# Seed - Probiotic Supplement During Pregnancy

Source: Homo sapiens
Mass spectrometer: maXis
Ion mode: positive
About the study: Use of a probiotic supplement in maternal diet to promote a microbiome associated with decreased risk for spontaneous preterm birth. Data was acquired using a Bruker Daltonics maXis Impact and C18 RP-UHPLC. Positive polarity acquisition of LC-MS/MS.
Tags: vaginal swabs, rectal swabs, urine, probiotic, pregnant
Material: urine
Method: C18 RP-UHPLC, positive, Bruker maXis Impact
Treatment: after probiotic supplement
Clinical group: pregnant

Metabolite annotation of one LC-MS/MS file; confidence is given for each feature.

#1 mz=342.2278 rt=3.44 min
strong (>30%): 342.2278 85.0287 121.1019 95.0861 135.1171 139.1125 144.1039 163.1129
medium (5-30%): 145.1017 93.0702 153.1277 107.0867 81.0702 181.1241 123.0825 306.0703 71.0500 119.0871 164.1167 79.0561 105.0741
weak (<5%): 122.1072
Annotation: Ion formula C18H32NO5+; adduct and structure open. Class: Fatty Acyls. (p = 1.00)

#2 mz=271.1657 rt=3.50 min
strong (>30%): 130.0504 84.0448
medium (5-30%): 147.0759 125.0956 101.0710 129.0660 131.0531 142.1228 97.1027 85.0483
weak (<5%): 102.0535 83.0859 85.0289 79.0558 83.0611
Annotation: Ion C13H23N2O4+, likely [M+H]+ of C13H22N2O4; structure open. Class: Carboxylic acids and derivatives. (p = 0.94)

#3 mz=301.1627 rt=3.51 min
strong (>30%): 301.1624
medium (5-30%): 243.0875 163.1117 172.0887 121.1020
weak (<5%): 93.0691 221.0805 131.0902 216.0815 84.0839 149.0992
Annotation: Unassigned.

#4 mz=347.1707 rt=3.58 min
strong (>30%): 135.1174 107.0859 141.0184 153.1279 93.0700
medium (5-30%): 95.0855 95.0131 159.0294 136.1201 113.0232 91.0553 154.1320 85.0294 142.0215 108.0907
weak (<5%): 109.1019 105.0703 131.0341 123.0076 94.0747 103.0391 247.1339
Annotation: Main product ions: 135.1174 C10H15+, 107.0859 C8H11+. Ion C16H27O8+, likely [M+H]+ of C16H26O8; structure open. (p = 0.86)

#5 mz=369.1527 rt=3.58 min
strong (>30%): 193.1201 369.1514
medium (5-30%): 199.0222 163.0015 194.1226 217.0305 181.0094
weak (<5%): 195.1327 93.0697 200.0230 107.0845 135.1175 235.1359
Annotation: Main product ions: 199.0222 C6H8NaO6+, 193.1201 C10H18NaO2+, 163.0015 C6H4NaO4+. Ion C16H26NaO8+, likely [M+Na]+ of C16H26O8; structure open. (p = 0.94)
